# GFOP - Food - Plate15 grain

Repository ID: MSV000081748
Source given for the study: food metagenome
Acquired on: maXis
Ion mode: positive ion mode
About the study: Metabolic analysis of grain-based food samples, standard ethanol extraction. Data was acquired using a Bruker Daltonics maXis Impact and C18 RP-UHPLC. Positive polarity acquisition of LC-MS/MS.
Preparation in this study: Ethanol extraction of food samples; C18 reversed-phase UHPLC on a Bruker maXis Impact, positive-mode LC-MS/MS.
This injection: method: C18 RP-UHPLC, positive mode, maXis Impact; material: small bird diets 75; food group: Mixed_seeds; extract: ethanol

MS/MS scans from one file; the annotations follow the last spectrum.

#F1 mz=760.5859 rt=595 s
strong (>30%): 184.0733 [C5H15NO4P+] 757.5192 758.0206
medium (5-30%): 185.0762 758.5222 759.0231 760.5872 [C42H83NO8P+ precursor]
#F2 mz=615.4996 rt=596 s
strong (>30%): 335.2590 [C21H35O3+] 337.2731 [C21H37O3+] 615.4995 [C39H67O5+ precursor]
medium (5-30%): 95.0861 [C7H11+] 109.1012 [C8H13+] 121.1006 [C9H13+] 123.1170 [C9H15+] 133.1003 [C10H13+] 135.1166 [C10H15+] 147.1163 [C11H15+] 149.1330 [C11H17+] 175.1476 [C13H19+] 261.2218 [C18H29O+] 338.2768 523.4519 [C36H59O2+] 541.4646 [C36H61O3+] 597.4915 [C39H65O4+] 598.4930
#F3 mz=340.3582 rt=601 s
strong (>30%): 340.3586 [C22H46NO+ precursor]
medium (5-30%): 88.0761 [C4H10NO+]
weak (<5%): 85.1017 [C6H13+] 95.0852 [C7H11+] 270.3167 [C18H40N+] 338.3443
#F4 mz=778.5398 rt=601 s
strong (>30%): 184.0733 [C5H15NO4P+]
medium (5-30%): 117.0912 [C6H13O2+] 175.1335 [C9H19O3+] 185.0771 389.2514 447.2940 505.3352 563.3784 621.4188 679.4623 778.5406 [C44H77NO8P+ precursor]
weak (<5%): 737.5043
#F5 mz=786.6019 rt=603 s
strong (>30%): 184.0733 [C5H15NO4P+]
medium (5-30%): 185.0766
#F6 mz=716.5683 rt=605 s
strong (>30%): 536.5050 [C34H66NO3+] 537.5079 554.5156 [C34H68NO4+]
medium (5-30%): 264.2688 [C18H34N+] 272.2586 [C16H34NO2+] 282.2791 [C18H36NO+] 518.4940 [C34H64NO2+] 538.5111 555.5186
weak (<5%): 247.2414 [C18H31+] 283.2826
#F7 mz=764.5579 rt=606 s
strong (>30%): 117.0909 [C6H13O2+] 175.1329 [C9H19O3+] 184.0730 [C5H15NO4P+]
medium (5-30%): 87.0444 [C4H7O2+] 99.0807 [C6H11O+] 108.0857 115.0750 [C6H11O2+] 137.1057 157.1221 [C9H17O2+] 166.1270 185.0769 233.1736 [C12H25O4+] 367.2701 761.5868
weak (<5%): 291.2171 425.3096 762.5937
#F8 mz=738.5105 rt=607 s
strong (>30%): 597.4888 [C39H65O4+] 598.4923
medium (5-30%): 599.4962
weak (<5%): 263.2374 [C18H31O+]
#F9 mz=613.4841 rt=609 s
strong (>30%): 335.2574 [C21H35O3+] 613.4839 [C39H65O5+ precursor]
medium (5-30%): 121.1005 [C9H13+] 135.1154 147.1158 [C11H15+] 149.1328 [C11H17+] 161.1297 173.1312 [C13H17+] 187.1486 [C14H19+] 259.2078 261.2200 [C18H29O+] 336.2583 337.2738 [C21H37O3+] 521.4332 [C36H57O2+] 539.4468 [C36H59O3+] 595.4758 [C39H63O4+] 596.4755 [C39H64O4+•] 611.9384
#F10 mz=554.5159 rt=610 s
strong (>30%): 264.2698 [C18H34N+] 282.2796 [C18H36NO+] 536.5037 [C34H66NO3+] 537.5054
medium (5-30%): 95.0849 [C7H11+] 107.0836 121.0983 135.1173 [C10H15+] 252.2657 265.2711 272.2589 [C16H34NO2+] 283.2821 518.4962 [C34H64NO2+] 538.5098 551.6366 552.6348 554.5161 [C34H68NO4+ precursor]
weak (<5%): 254.2485 [C16H32NO+]
#F11 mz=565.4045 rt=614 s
strong (>30%): 133.0644 [C9H9O+] 203.1426 [C14H19O+]
medium (5-30%): 133.1022 [C10H13+] 134.0670 137.0955 [C9H13O+] 139.1102 145.1002 [C11H13+] 147.0802 [C10H11O+] 147.1161 [C11H15+] 157.1013 [C12H13+] 159.1175 [C12H15+] 171.1167 [C13H15+] 185.1318 [C14H17+] 197.1302 199.1493 [C15H19+] 204.1465 209.1322 [C16H17+] 215.1416 [C15H19O+]
#F12 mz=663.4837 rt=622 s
strong (>30%): 177.0545 [C10H9O3+]
medium (5-30%): 145.0279 [C9H5O2+] 178.0584

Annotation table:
F1 (760.5859): phosphatidylcholine; PC 34:1; C42H82NO8P; [M+H]+. Sum composition; the individual chains are not resolved.
F2 (615.4996): Composition C39H67O5+; not identified further. Class: Glycerolipids. Confidence 1.00.
F3 (340.3582): C22H46NO+; most likely C22H45NO as [M+H]+. No structure assigned. Confidence 0.97.
Ranked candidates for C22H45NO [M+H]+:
  N-octadecylbutanamide, CCCCCCCCCCCCCCCCCCNC(=O)CCC: 0.07
  4-octadecylmorpholine, CCCCCCCCCCCCCCCCCCN1CCOCC1: 0.04
  other: 0.89
F4 (778.5398): PC 36:6, C44H76NO8P, [M+H]+; phosphatidylcholine by its class-specific fragments.
F5 (786.6019): [M+H]+ of PC 36:2, C44H84NO8P (rule-based lipid annotation).
F6 (716.5683): C40H78NO9+; most likely C40H77NO9 as [M+H]+. No structure assigned.
F7 (764.5579): ether phosphatidylcholine; PC O-36:6; C44H78NO7P; [M+H]+. Only the total of carbons and double bonds is known.
F8 (738.5105): phosphatidylethanolamine; PE 36:5; C41H72NO8P; [M+H]+.
F9 (613.4841): C39H65O5+; most likely C39H64O5 as [M+H]+. No structure assigned. Class: Glycerolipids. Confidence 0.95.
F10 (554.5159): C34H68NO4+; most likely C34H67NO4 as [M+H]+. No structure assigned.
F11 (565.4045): Formula C40H52O2, ion [M+H]+. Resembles Canthaxanthin (Euglenanone) (CC(C=CC=C(C)C=CC1=C(C)C(=O)CCC1(C)C)=CC=CC=C(C)C=CC=C(C)C=CC1=C(C)C(=O)CCC1(C)C) but not peak for peak; possibly an isomer. Class: Lipids and lipid-like molecules > Prenol lipids.
F12 (663.4837): Composition C39H67O8+; not identified further. Class: Cinnamic acids and derivatives. Confidence 0.99.
